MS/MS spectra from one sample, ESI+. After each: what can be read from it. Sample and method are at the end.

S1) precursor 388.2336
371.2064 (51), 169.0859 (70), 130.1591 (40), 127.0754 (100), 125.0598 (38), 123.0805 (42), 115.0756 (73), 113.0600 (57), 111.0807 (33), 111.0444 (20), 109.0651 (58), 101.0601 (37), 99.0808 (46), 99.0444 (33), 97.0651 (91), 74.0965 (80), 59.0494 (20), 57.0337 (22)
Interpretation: Ion formula C19H34NO7+; adduct and structure open. Retention 5.5 min.
Peaks:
  m/z 57.0337 C3H5O+
  m/z 59.0494 C3H7O+
  m/z 97.0651 C6H9O+
  m/z 99.0444 C5H7O2+
  m/z 99.0808 C6H11O+
  m/z 101.0601 C5H9O2+
  m/z 109.0651 C7H9O+
  m/z 111.0444 C6H7O2+
  m/z 111.0807 C7H11O+
  m/z 113.0600 C6H9O2+
  m/z 115.0756 C6H11O2+
  m/z 125.0598 C7H9O2+
  m/z 127.0754 C7H11O2+
  m/z 169.0859 C9H13O3+
  m/z 371.2064 C19H31O7+ (loss of NH3)

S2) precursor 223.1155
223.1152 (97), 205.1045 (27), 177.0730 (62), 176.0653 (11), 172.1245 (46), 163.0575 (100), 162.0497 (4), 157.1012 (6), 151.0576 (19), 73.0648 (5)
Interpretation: Ion formula C13H19OS+; adduct and structure open. Retention 5.8 min.
Peaks:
  m/z 73.0648 C4H9O+ (loss of C9H10S)
  m/z 151.0576 C9H11S+ (loss of C4H8O)
  m/z 157.1012 C12H13+ (loss of CH6OS)
  m/z 163.0575 C10H11S+ (loss of C3H8O)
  m/z 172.1245 C13H16+•
  m/z 176.0653 C11H12S+•
  m/z 177.0730 C11H13S+ (loss of C2H6O)
  m/z 205.1045 C13H17S+ (loss of H2O)
  m/z 223.1152 precursor

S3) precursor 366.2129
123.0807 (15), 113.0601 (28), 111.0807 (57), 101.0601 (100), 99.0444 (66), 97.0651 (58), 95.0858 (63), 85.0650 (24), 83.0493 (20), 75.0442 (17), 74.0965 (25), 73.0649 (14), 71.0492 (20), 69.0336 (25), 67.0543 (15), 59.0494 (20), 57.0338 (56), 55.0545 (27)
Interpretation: Ion formula C16H32NO8+; adduct and structure open. Retention 5.6 min.
Peaks:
  m/z 55.0545 C4H7+
  m/z 57.0338 C3H5O+
  m/z 59.0494 C3H7O+
  m/z 67.0543 C5H7+
  m/z 69.0336 C4H5O+
  m/z 71.0492 C4H7O+
  m/z 73.0649 C4H9O+
  m/z 75.0442 C3H7O2+
  m/z 83.0493 C5H7O+
  m/z 85.0650 C5H9O+
  m/z 95.0858 C7H11+
  m/z 97.0651 C6H9O+
  m/z 99.0444 C5H7O2+
  m/z 101.0601 C5H9O2+
  m/z 111.0807 C7H11O+
  m/z 113.0601 C6H9O2+

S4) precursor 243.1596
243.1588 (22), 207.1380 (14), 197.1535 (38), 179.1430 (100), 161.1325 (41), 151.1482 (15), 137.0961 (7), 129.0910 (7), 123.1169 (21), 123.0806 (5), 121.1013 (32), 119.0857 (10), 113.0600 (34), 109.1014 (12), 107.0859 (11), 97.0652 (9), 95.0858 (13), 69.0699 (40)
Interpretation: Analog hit: FA 12:2;O2 | [M+H]+ | delta +14.0157 | +CH2. Ion C13H23O4+, neutral C13H22O4. Treat the relationship as a lead only. Retention 5.3 min.
Peaks:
  m/z 69.0699 C5H9+ (loss of C8H14O4)
  m/z 95.0858 C7H11+ (loss of C6H12O4)
  m/z 97.0652 C6H9O+ (loss of C7H14O3)
  m/z 107.0859 C8H11+ (loss of C5H12O4)
  m/z 109.1014 C8H13+ (loss of C5H10O4)
  m/z 113.0600 C6H9O2+ (loss of C7H14O2)
  m/z 119.0857 C9H11+ (loss of C4H12O4)
  m/z 121.1013 C9H13+ (loss of C4H10O4)
  m/z 123.1169 C9H15+ (loss of C4H8O4)
  m/z 137.0961 C9H13O+ (loss of C4H10O3)
  m/z 151.1482 C11H19+ (loss of C2H4O4)
  m/z 161.1325 C12H17+ (loss of CH6O4)
  m/z 179.1430 C12H19O+ (loss of CH2O2 + H2O)
  m/z 197.1535 C12H21O2+ (loss of CH2O2)
  m/z 207.1380 C13H19O2+ (loss of 2 H2O)
  m/z 243.1588 precursor

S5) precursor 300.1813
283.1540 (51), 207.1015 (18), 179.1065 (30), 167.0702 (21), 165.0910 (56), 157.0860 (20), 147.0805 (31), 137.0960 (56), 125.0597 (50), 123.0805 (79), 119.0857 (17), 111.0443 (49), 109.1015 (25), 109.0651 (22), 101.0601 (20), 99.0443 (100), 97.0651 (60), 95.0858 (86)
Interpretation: Likely formula C15H22O5 ([M+NH4]+, ion C15H26NO5+). Retention 5.4 min.
Peaks:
  m/z 95.0858 C7H11+
  m/z 97.0651 C6H9O+
  m/z 99.0443 C5H7O2+
  m/z 101.0601 C5H9O2+ (loss of C10H17NO3)
  m/z 109.0651 C7H9O+ (loss of C8H17NO4)
  m/z 109.1015 C8H13+ (loss of C7H13NO5)
  m/z 111.0443 C6H7O2+ (loss of C9H19NO3)
  m/z 119.0857 C9H11+ (loss of C6H15NO5)
  m/z 125.0597 C7H9O2+ (loss of C8H17NO3)
  m/z 137.0960 C9H13O+ (loss of C6H13NO4)
  m/z 147.0805 C10H11O+ (loss of C5H15NO4)
  m/z 157.0860 C8H13O3+ (loss of C7H13NO2)
  m/z 165.0910 C10H13O2+ (loss of C5H13NO3)
  m/z 167.0702 C9H11O3+ (loss of C6H15NO2)
  m/z 179.1065 C11H15O2+ (loss of C4H11NO3)
  m/z 207.1015 C12H15O3+ (loss of C3H11NO2)
  m/z 283.1540 C15H23O5+ (loss of NH3)

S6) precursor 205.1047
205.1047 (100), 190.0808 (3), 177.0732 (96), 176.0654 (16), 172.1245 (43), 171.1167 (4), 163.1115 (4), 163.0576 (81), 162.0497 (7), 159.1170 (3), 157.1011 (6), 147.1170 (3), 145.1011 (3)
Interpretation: Ion formula C13H17S+; adduct and structure open. Retention 5.8 min.
Peaks:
  m/z 157.1011 C12H13+ (loss of CH4S)
  m/z 163.0576 C10H11S+ (loss of C3H6)
  m/z 171.1167 C13H15+ (loss of H2S)
  m/z 172.1245 C13H16+•
  m/z 176.0654 C11H12S+•
  m/z 177.0732 C11H13S+ (loss of C2H4)
  m/z 205.1047 precursor

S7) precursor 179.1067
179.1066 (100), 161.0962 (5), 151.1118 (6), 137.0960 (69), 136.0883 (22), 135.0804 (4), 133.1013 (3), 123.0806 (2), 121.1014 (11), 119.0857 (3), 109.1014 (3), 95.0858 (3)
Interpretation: Ion formula C11H15O2+; adduct and structure open. Likely class: Organooxygen compounds. Retention 5.6 min.
Peaks:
  m/z 95.0858 C7H11+ (loss of C4H4O2)
  m/z 121.1014 C9H13+ (loss of C2H2O2)
  m/z 133.1013 C10H13+ (loss of CH2O2)
  m/z 135.0804 C9H11O+ (loss of C2H4O)
  m/z 136.0883 C9H12O+•
  m/z 137.0960 C9H13O+ (loss of C2H2O)
  m/z 151.1118 C10H15O+ (loss of CO)
  m/z 161.0962 C11H13O+ (loss of H2O)
  m/z 179.1066 precursor

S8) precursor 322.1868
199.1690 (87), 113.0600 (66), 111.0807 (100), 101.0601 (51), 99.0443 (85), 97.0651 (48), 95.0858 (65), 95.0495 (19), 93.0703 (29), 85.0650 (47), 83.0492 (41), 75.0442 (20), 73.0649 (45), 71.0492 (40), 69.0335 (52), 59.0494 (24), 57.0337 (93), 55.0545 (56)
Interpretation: Likely formula C14H24O7 ([M+NH4]+, ion C14H28NO7+). Retention 5.5 min.
Candidates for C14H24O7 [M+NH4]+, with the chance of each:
  0.07 OCC(COCC1CO1)(COCC1CO1)COCC1CO1
  0.03 1,2,4-tris(oxiran-2-ylmethoxy)pentan-3-ol, CC(OCC1CO1)C(O)C(COCC1CO1)OCC1CO1
  0.90 none of these
Peaks:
  m/z 55.0545 C4H7+
  m/z 57.0337 C3H5O+
  m/z 59.0494 C3H7O+
  m/z 69.0335 C4H5O+
  m/z 71.0492 C4H7O+
  m/z 73.0649 C4H9O+
  m/z 75.0442 C3H7O2+
  m/z 83.0492 C5H7O+
  m/z 85.0650 C5H9O+
  m/z 93.0703 C7H9+
  m/z 95.0495 C6H7O+
  m/z 95.0858 C7H11+
  m/z 97.0651 C6H9O+
  m/z 99.0443 C5H7O2+
  m/z 101.0601 C5H9O2+
  m/z 111.0807 C7H11O+
  m/z 113.0600 C6H9O2+
  m/z 199.1690 C12H23O2+ (loss of C2H5NO5)

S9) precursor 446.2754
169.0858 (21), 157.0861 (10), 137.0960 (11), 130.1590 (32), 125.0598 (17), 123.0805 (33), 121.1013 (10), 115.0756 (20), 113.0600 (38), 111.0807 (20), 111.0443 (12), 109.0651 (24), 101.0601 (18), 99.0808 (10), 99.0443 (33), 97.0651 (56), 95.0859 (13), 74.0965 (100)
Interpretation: Ion formula C22H40NO8+; adduct and structure open. Retention 5.7 min.
Peaks:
  m/z 95.0859 C7H11+
  m/z 97.0651 C6H9O+
  m/z 99.0443 C5H7O2+
  m/z 99.0808 C6H11O+
  m/z 101.0601 C5H9O2+
  m/z 109.0651 C7H9O+
  m/z 111.0443 C6H7O2+
  m/z 111.0807 C7H11O+
  m/z 113.0600 C6H9O2+
  m/z 115.0756 C6H11O2+
  m/z 121.1013 C9H13+
  m/z 125.0598 C7H9O2+
  m/z 137.0960 C9H13O+
  m/z 157.0861 C8H13O3+
  m/z 169.0858 C9H13O3+

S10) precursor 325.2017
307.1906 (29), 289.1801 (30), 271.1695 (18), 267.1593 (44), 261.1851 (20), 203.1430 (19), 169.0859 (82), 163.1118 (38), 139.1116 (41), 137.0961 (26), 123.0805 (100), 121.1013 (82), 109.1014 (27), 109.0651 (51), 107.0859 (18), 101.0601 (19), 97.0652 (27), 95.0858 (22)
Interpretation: Ion formula C18H29O5+; adduct and structure open. Retention 5.7 min.
Peaks:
  m/z 95.0858 C7H11+
  m/z 97.0652 C6H9O+
  m/z 101.0601 C5H9O2+
  m/z 107.0859 C8H11+
  m/z 109.0651 C7H9O+
  m/z 109.1014 C8H13+
  m/z 121.1013 C9H13+
  m/z 137.0961 C9H13O+ (loss of C9H16O4)
  m/z 139.1116 C9H15O+ (loss of C9H14O4)
  m/z 163.1118 C11H15O+ (loss of C7H14O4)
  m/z 169.0859 C9H13O3+ (loss of C9H16O2)
  m/z 203.1430 C14H19O+ (loss of C4H10O4)
  m/z 261.1851 C17H25O2+ (loss of CH2O2 + H2O)
  m/z 267.1593 C15H23O4+ (loss of C3H6O)
  m/z 271.1695 C18H23O2+ (loss of 3 H2O)
  m/z 289.1801 C18H25O3+ (loss of 2 H2O)
  m/z 307.1906 C18H27O4+ (loss of H2O)

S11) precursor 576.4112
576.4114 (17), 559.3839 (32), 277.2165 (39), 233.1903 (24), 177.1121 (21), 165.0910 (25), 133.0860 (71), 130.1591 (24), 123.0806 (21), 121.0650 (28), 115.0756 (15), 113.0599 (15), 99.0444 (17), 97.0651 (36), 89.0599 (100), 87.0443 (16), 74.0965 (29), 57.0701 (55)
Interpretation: Ion formula C30H58NO9+; adduct and structure open. Retention 5.6 min.
Peaks:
  m/z 57.0701 C4H9+
  m/z 87.0443 C4H7O2+
  m/z 89.0599 C4H9O2+
  m/z 97.0651 C6H9O+
  m/z 99.0444 C5H7O2+
  m/z 113.0599 C6H9O2+
  m/z 115.0756 C6H11O2+
  m/z 121.0650 C8H9O+
  m/z 133.0860 C6H13O3+
  m/z 165.0910 C10H13O2+
  m/z 177.1121 C8H17O4+
  m/z 233.1903 C16H25O+
  m/z 277.2165 C18H29O2+
  m/z 559.3839 C30H55O9+ (loss of NH3)
  m/z 576.4114 precursor

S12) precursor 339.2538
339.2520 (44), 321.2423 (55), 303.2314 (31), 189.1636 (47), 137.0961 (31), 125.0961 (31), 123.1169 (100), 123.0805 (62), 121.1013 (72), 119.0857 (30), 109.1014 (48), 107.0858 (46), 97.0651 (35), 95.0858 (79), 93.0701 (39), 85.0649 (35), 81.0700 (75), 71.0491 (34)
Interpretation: Likely formula C20H34O4 ([M+H]+, ion C20H35O4+). Retention 5.5 min.
Peaks:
  m/z 71.0491 C4H7O+
  m/z 81.0700 C6H9+
  m/z 85.0649 C5H9O+
  m/z 93.0701 C7H9+
  m/z 95.0858 C7H11+
  m/z 97.0651 C6H9O+
  m/z 107.0858 C8H11+
  m/z 109.1014 C8H13+
  m/z 119.0857 C9H11+
  m/z 121.1013 C9H13+
  m/z 123.1169 C9H15+
  m/z 125.0961 C8H13O+
  m/z 137.0961 C9H13O+
  m/z 189.1636 C14H21+ (loss of C6H14O4)
  m/z 303.2314 C20H31O2+ (loss of 2 H2O)
  m/z 321.2423 C20H33O3+ (loss of H2O)
  m/z 339.2520 precursor

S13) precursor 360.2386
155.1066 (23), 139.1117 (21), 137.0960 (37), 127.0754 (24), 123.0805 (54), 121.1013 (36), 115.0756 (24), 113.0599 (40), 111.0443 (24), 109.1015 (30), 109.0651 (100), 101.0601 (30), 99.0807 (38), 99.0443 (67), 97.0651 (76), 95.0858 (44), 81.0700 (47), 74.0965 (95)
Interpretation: Ion formula C18H34NO6+; adduct and structure open. Retention 5.7 min.
Peaks:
  m/z 81.0700 C6H9+
  m/z 95.0858 C7H11+
  m/z 97.0651 C6H9O+
  m/z 99.0443 C5H7O2+
  m/z 99.0807 C6H11O+
  m/z 101.0601 C5H9O2+
  m/z 109.0651 C7H9O+
  m/z 109.1015 C8H13+
  m/z 111.0443 C6H7O2+
  m/z 113.0599 C6H9O2+
  m/z 115.0756 C6H11O2+
  m/z 121.1013 C9H13+
  m/z 127.0754 C7H11O2+
  m/z 137.0960 C9H13O+
  m/z 139.1117 C9H15O+
  m/z 155.1066 C9H15O2+

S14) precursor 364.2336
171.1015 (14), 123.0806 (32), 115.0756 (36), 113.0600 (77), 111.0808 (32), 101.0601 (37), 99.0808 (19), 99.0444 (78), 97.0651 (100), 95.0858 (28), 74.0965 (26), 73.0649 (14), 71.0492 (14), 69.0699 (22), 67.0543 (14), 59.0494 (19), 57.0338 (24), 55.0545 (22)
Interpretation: Ion formula C17H34NO7+; adduct and structure open. Retention 5.5 min.
Peaks:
  m/z 55.0545 C4H7+
  m/z 57.0338 C3H5O+
  m/z 59.0494 C3H7O+
  m/z 67.0543 C5H7+
  m/z 69.0699 C5H9+
  m/z 71.0492 C4H7O+
  m/z 73.0649 C4H9O+
  m/z 95.0858 C7H11+
  m/z 97.0651 C6H9O+
  m/z 99.0444 C5H7O2+
  m/z 99.0808 C6H11O+
  m/z 101.0601 C5H9O2+
  m/z 111.0808 C7H11O+
  m/z 113.0600 C6H9O2+
  m/z 115.0756 C6H11O2+
  m/z 171.1015 C9H15O3+ (loss of C8H19NO4)

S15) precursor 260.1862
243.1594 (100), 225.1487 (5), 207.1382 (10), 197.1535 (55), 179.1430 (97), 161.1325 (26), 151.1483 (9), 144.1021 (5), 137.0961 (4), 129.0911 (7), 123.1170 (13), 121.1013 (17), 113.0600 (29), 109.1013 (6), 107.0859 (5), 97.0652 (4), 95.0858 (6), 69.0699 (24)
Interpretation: Ion formula C13H26NO4+; adduct and structure open. Retention 5.4 min.
Peaks:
  m/z 69.0699 C5H9+ (loss of C8H17NO4)
  m/z 95.0858 C7H11+ (loss of C6H15NO4)
  m/z 97.0652 C6H9O+ (loss of C7H17NO3)
  m/z 107.0859 C8H11+ (loss of C5H15NO4)
  m/z 109.1013 C8H13+ (loss of C5H13NO4)
  m/z 113.0600 C6H9O2+ (loss of C7H17NO2)
  m/z 121.1013 C9H13+ (loss of C4H13NO4)
  m/z 123.1170 C9H15+ (loss of C4H11NO4)
  m/z 129.0911 C7H13O2+ (loss of C6H13NO2)
  m/z 137.0961 C9H13O+ (loss of C4H13NO3)
  m/z 151.1483 C11H19+ (loss of C2H7NO4)
  m/z 161.1325 C12H17+ (loss of CH9NO4)
  m/z 179.1430 C12H19O+ (loss of CH7NO3)
  m/z 197.1535 C12H21O2+ (loss of CH5NO2)
  m/z 207.1382 C13H19O2+ (loss of 2 H2O + NH3)
  m/z 225.1487 C13H21O3+ (loss of H2O + NH3)
  m/z 243.1594 C13H23O4+ (loss of NH3)

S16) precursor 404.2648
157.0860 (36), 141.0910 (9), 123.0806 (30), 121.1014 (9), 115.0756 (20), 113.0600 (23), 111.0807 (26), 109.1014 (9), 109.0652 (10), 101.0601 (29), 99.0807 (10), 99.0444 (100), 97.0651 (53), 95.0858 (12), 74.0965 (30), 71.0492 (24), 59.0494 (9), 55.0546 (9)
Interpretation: Ion formula C20H38NO7+; adduct and structure open. Retention 5.8 min.
Peaks:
  m/z 55.0546 C4H7+
  m/z 59.0494 C3H7O+
  m/z 71.0492 C4H7O+
  m/z 95.0858 C7H11+
  m/z 97.0651 C6H9O+
  m/z 99.0444 C5H7O2+
  m/z 99.0807 C6H11O+
  m/z 101.0601 C5H9O2+
  m/z 109.0652 C7H9O+
  m/z 109.1014 C8H13+
  m/z 111.0807 C7H11O+
  m/z 113.0600 C6H9O2+
  m/z 115.0756 C6H11O2+
  m/z 121.1014 C9H13+
  m/z 141.0910 C8H13O2+
  m/z 157.0860 C8H13O3+

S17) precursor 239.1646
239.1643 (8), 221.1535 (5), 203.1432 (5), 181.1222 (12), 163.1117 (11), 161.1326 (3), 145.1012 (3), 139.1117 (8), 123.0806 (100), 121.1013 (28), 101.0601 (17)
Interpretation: Ion formula C14H23O3+; adduct and structure open. Retention 5.5 min.
Peaks:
  m/z 101.0601 C5H9O2+ (loss of C9H14O)
  m/z 121.1013 C9H13+ (loss of C5H10O3)
  m/z 139.1117 C9H15O+ (loss of C5H8O2)
  m/z 163.1117 C11H15O+ (loss of C3H8O2)
  m/z 181.1222 C11H17O2+ (loss of C3H6O)
  m/z 203.1432 C14H19O+ (loss of 2 H2O)
  m/z 221.1535 C14H21O2+ (loss of H2O)
  m/z 239.1643 precursor

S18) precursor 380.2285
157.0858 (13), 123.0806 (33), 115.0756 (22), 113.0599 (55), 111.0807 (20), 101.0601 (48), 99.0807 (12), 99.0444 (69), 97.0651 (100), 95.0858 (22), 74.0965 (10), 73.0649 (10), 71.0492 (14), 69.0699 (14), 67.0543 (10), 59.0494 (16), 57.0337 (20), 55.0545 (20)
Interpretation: Likely formula C17H30O8 ([M+NH4]+, ion C17H34NO8+). Retention 5.6 min.
Peaks:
  m/z 55.0545 C4H7+
  m/z 57.0337 C3H5O+
  m/z 59.0494 C3H7O+
  m/z 67.0543 C5H7+
  m/z 69.0699 C5H9+
  m/z 71.0492 C4H7O+
  m/z 73.0649 C4H9O+
  m/z 95.0858 C7H11+
  m/z 97.0651 C6H9O+
  m/z 99.0444 C5H7O2+
  m/z 99.0807 C6H11O+
  m/z 101.0601 C5H9O2+
  m/z 111.0807 C7H11O+
  m/z 113.0599 C6H9O2+
  m/z 115.0756 C6H11O2+
  m/z 157.0858 C8H13O3+

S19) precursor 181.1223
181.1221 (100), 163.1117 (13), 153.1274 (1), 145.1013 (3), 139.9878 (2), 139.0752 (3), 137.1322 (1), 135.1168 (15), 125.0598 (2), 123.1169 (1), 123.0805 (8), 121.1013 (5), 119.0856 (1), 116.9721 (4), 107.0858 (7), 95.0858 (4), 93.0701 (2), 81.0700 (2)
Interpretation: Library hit: Dihydroactinidiolide; C11H16O2; [M+H]+; CC1(C)CCCC2(C)OC(=O)C=C12. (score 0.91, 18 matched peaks). Retention 5.8 min.
Peaks:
  m/z 81.0700 C6H9+ (loss of C5H8O2)
  m/z 93.0701 C7H9+ (loss of C4H8O2)
  m/z 95.0858 C7H11+ (loss of C4H6O2)
  m/z 107.0858 C8H11+ (loss of C3H6O2)
  m/z 119.0856 C9H11+ (loss of C2H6O2)
  m/z 121.1013 C9H13+ (loss of C2H4O2)
  m/z 125.0598 C7H9O2+ (loss of C4H8)
  m/z 135.1168 C10H15+ (loss of CH2O2)
  m/z 137.1322 C10H17+ (loss of CO2)
  m/z 139.0752 C8H11O2+ (loss of C3H6)
  m/z 145.1013 C11H13+ (loss of 2 H2O)
  m/z 153.1274 C10H17O+ (loss of CO)
  m/z 163.1117 C11H15O+ (loss of H2O)
  m/z 181.1221 precursor

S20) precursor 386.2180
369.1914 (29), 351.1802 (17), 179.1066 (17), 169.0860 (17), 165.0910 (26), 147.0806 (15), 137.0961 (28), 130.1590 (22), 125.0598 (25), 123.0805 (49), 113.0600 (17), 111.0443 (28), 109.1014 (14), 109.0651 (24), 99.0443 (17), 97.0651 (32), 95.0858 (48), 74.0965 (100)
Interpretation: Ion formula C19H32NO7+; adduct and structure open. Retention 5.3 min.
Peaks:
  m/z 95.0858 C7H11+
  m/z 97.0651 C6H9O+
  m/z 99.0443 C5H7O2+
  m/z 109.0651 C7H9O+
  m/z 109.1014 C8H13+
  m/z 111.0443 C6H7O2+
  m/z 113.0600 C6H9O2+
  m/z 125.0598 C7H9O2+
  m/z 137.0961 C9H13O+
  m/z 147.0806 C10H11O+
  m/z 165.0910 C10H13O2+
  m/z 169.0860 C9H13O3+
  m/z 179.1066 C11H15O2+
  m/z 351.1802 C19H27O6+ (loss of H2O + NH3)
  m/z 369.1914 C19H29O7+ (loss of NH3)

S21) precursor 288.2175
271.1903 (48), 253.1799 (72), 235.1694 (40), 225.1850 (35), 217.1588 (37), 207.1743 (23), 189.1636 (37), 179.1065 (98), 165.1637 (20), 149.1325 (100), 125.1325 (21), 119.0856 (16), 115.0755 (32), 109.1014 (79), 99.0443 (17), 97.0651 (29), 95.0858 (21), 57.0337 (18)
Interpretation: Ion formula C15H30NO4+; adduct and structure open. Retention 5.6 min.
Peaks:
  m/z 57.0337 C3H5O+
  m/z 95.0858 C7H11+ (loss of C8H19NO4)
  m/z 97.0651 C6H9O+ (loss of C9H21NO3)
  m/z 99.0443 C5H7O2+ (loss of C10H23NO2)
  m/z 109.1014 C8H13+ (loss of C7H17NO4)
  m/z 115.0755 C6H11O2+ (loss of C9H19NO2)
  m/z 119.0856 C9H11+ (loss of C6H19NO4)
  m/z 125.1325 C9H17+ (loss of C6H13NO4)
  m/z 149.1325 C11H17+ (loss of C4H13NO4)
  m/z 165.1637 C12H21+ (loss of C3H9NO4)
  m/z 189.1636 C14H21+ (loss of CH9NO4)
  m/z 207.1743 C14H23O+ (loss of CH7NO3)
  m/z 217.1588 C15H21O+ (loss of H9NO3)
  m/z 225.1850 C14H25O2+ (loss of CH5NO2)
  m/z 235.1694 C15H23O2+ (loss of 2 H2O + NH3)
  m/z 253.1799 C15H25O3+ (loss of H2O + NH3)
  m/z 271.1903 C15H27O4+ (loss of NH3)

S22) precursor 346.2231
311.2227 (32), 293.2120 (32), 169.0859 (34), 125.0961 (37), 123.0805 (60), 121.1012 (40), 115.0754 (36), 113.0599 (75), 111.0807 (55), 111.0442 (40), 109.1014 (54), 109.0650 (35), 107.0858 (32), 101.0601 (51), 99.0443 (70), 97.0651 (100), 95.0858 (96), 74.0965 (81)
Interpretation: Ion formula C17H32NO6+; adduct and structure open. Retention 5.5 min.
Peaks:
  m/z 95.0858 C7H11+
  m/z 97.0651 C6H9O+
  m/z 99.0443 C5H7O2+
  m/z 101.0601 C5H9O2+
  m/z 107.0858 C8H11+
  m/z 109.0650 C7H9O+
  m/z 109.1014 C8H13+
  m/z 111.0442 C6H7O2+
  m/z 111.0807 C7H11O+
  m/z 113.0599 C6H9O2+
  m/z 115.0754 C6H11O2+
  m/z 121.1012 C9H13+
  m/z 125.0961 C8H13O+
  m/z 169.0859 C9H13O3+ (loss of C8H19NO3)

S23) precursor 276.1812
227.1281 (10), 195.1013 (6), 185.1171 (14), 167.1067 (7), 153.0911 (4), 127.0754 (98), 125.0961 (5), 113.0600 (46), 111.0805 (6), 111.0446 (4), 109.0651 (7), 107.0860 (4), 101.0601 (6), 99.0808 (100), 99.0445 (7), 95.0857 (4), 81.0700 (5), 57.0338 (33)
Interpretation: Ion formula C13H26NO5+; adduct and structure open. Retention 5.6 min.
Peaks:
  m/z 57.0338 C3H5O+
  m/z 81.0700 C6H9+ (loss of C7H17NO5)
  m/z 95.0857 C7H11+ (loss of C6H15NO5)
  m/z 99.0445 C5H7O2+ (loss of C8H19NO3)
  m/z 99.0808 C6H11O+ (loss of C7H15NO4)
  m/z 101.0601 C5H9O2+ (loss of C8H17NO3)
  m/z 107.0860 C8H11+ (loss of C5H15NO5)
  m/z 109.0651 C7H9O+ (loss of C6H17NO4)
  m/z 111.0446 C6H7O2+ (loss of C7H19NO3)
  m/z 111.0805 C7H11O+ (loss of C6H15NO4)
  m/z 113.0600 C6H9O2+ (loss of C7H17NO3)
  m/z 125.0961 C8H13O+ (loss of C5H13NO4)
  m/z 127.0754 C7H11O2+ (loss of C6H15NO3)
  m/z 167.1067 C10H15O2+ (loss of C3H11NO3)
  m/z 185.1171 C10H17O3+ (loss of C3H9NO2)
  m/z 195.1013 C11H15O3+ (loss of C2H11NO2)
  m/z 227.1281 C12H19O4+ (loss of CH7NO)

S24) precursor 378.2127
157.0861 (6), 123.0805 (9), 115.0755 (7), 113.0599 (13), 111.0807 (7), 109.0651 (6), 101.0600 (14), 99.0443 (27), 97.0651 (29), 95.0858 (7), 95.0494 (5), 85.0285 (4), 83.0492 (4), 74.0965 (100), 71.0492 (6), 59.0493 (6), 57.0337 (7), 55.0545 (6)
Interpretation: Ion formula C17H32NO8+; adduct and structure open. Retention 5.5 min.
Peaks:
  m/z 55.0545 C4H7+
  m/z 57.0337 C3H5O+
  m/z 59.0493 C3H7O+
  m/z 71.0492 C4H7O+
  m/z 83.0492 C5H7O+
  m/z 85.0285 C4H5O2+
  m/z 95.0494 C6H7O+
  m/z 95.0858 C7H11+
  m/z 97.0651 C6H9O+
  m/z 99.0443 C5H7O2+
  m/z 101.0600 C5H9O2+
  m/z 109.0651 C7H9O+
  m/z 111.0807 C7H11O+
  m/z 113.0599 C6H9O2+
  m/z 115.0755 C6H11O2+
  m/z 157.0861 C8H13O3+

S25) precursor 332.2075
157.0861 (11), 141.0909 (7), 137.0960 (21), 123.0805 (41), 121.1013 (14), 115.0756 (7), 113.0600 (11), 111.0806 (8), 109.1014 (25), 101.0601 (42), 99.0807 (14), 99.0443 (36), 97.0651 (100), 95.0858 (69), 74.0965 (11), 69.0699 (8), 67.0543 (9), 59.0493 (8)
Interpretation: Likely formula C16H26O6 ([M+NH4]+, ion C16H30NO6+). Retention 5.7 min.
Peaks:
  m/z 59.0493 C3H7O+
  m/z 67.0543 C5H7+
  m/z 69.0699 C5H9+
  m/z 95.0858 C7H11+
  m/z 97.0651 C6H9O+
  m/z 99.0443 C5H7O2+
  m/z 99.0807 C6H11O+
  m/z 101.0601 C5H9O2+
  m/z 109.1014 C8H13+
  m/z 111.0806 C7H11O+
  m/z 113.0600 C6H9O2+
  m/z 115.0756 C6H11O2+
  m/z 121.1013 C9H13+
  m/z 137.0960 C9H13O+ (loss of C7H17NO5)
  m/z 141.0909 C8H13O2+ (loss of C8H17NO4)
  m/z 157.0861 C8H13O3+ (loss of C8H17NO3)

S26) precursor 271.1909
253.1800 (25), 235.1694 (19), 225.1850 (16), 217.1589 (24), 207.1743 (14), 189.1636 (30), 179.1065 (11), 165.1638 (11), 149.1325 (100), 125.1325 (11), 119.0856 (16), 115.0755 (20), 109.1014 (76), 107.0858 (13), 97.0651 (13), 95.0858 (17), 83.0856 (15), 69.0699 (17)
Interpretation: Ion formula C15H27O4+; adduct and structure open. Retention 5.6 min.
Peaks:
  m/z 69.0699 C5H9+
  m/z 83.0856 C6H11+ (loss of C9H16O4)
  m/z 95.0858 C7H11+ (loss of C8H16O4)
  m/z 97.0651 C6H9O+ (loss of C9H18O3)
  m/z 107.0858 C8H11+ (loss of C7H16O4)
  m/z 109.1014 C8H13+ (loss of C7H14O4)
  m/z 115.0755 C6H11O2+ (loss of C9H16O2)
  m/z 119.0856 C9H11+ (loss of C6H16O4)
  m/z 125.1325 C9H17+ (loss of C6H10O4)
  m/z 149.1325 C11H17+ (loss of C4H10O4)
  m/z 165.1638 C12H21+ (loss of C3H6O4)
  m/z 189.1636 C14H21+ (loss of CH6O4)
  m/z 207.1743 C14H23O+ (loss of CH2O2 + H2O)
  m/z 217.1589 C15H21O+ (loss of 3 H2O)
  m/z 225.1850 C14H25O2+ (loss of CH2O2)
  m/z 235.1694 C15H23O2+ (loss of 2 H2O)
  m/z 253.1800 C15H25O3+ (loss of H2O)

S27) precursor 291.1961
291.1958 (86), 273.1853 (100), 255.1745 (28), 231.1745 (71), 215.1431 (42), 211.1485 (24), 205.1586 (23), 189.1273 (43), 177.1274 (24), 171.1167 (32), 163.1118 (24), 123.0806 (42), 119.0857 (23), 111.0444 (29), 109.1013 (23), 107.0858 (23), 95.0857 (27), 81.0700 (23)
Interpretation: Ion formula C18H27O3+; adduct and structure open. Retention 5.5 min.
Peaks:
  m/z 81.0700 C6H9+
  m/z 95.0857 C7H11+ (loss of C11H16O3)
  m/z 107.0858 C8H11+ (loss of C10H16O3)
  m/z 109.1013 C8H13+ (loss of C10H14O3)
  m/z 111.0444 C6H7O2+ (loss of C12H20O)
  m/z 119.0857 C9H11+ (loss of C9H16O3)
  m/z 163.1118 C11H15O+ (loss of C7H12O2)
  m/z 171.1167 C13H15+ (loss of C5H12O3)
  m/z 177.1274 C12H17O+ (loss of C6H10O2)
  m/z 189.1273 C13H17O+ (loss of C5H10O2)
  m/z 205.1586 C14H21O+ (loss of C4H6O2)
  m/z 211.1485 C16H19+ (loss of C2H8O3)
  m/z 215.1431 C15H19O+ (loss of C3H8O2)
  m/z 231.1745 C16H23O+ (loss of C2H4O2)
  m/z 255.1745 C18H23O+ (loss of 2 H2O)
  m/z 273.1853 C18H25O2+ (loss of H2O)
  m/z 291.1958 precursor

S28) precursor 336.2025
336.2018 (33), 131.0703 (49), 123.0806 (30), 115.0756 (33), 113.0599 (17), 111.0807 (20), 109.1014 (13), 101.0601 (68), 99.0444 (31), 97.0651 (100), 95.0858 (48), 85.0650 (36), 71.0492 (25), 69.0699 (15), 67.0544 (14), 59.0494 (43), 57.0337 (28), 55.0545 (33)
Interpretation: Likely formula C15H26O7 ([M+NH4]+, ion C15H30NO7+). Retention 5.6 min.
Peaks:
  m/z 55.0545 C4H7+
  m/z 57.0337 C3H5O+
  m/z 59.0494 C3H7O+
  m/z 67.0544 C5H7+
  m/z 69.0699 C5H9+
  m/z 71.0492 C4H7O+
  m/z 85.0650 C5H9O+
  m/z 95.0858 C7H11+
  m/z 97.0651 C6H9O+
  m/z 99.0444 C5H7O2+
  m/z 101.0601 C5H9O2+
  m/z 109.1014 C8H13+
  m/z 111.0807 C7H11O+
  m/z 113.0599 C6H9O2+
  m/z 115.0756 C6H11O2+
  m/z 131.0703 C6H11O3+
  m/z 336.2018 precursor

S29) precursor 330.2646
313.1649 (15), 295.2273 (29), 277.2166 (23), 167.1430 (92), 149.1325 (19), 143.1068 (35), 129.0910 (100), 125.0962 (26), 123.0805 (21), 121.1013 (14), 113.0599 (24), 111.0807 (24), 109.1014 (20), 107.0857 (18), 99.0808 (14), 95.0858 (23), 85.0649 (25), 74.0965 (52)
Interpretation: Ion formula C18H36NO4+; adduct and structure open. Retention 5.7 min.
Peaks:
  m/z 85.0649 C5H9O+
  m/z 95.0858 C7H11+
  m/z 99.0808 C6H11O+
  m/z 107.0857 C8H11+
  m/z 109.1014 C8H13+
  m/z 111.0807 C7H11O+
  m/z 113.0599 C6H9O2+
  m/z 121.1013 C9H13+
  m/z 125.0962 C8H13O+
  m/z 129.0910 C7H13O2+
  m/z 143.1068 C8H15O2+ (loss of C10H21NO2)
  m/z 149.1325 C11H17+ (loss of C7H19NO4)
  m/z 167.1430 C11H19O+ (loss of C7H17NO3)
  m/z 277.2166 C18H29O2+ (loss of 2 H2O + NH3)
  m/z 295.2273 C18H31O3+ (loss of H2O + NH3)

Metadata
Source given for the study: Cyanobacteria
Acquired on: Q Exactive
Preparation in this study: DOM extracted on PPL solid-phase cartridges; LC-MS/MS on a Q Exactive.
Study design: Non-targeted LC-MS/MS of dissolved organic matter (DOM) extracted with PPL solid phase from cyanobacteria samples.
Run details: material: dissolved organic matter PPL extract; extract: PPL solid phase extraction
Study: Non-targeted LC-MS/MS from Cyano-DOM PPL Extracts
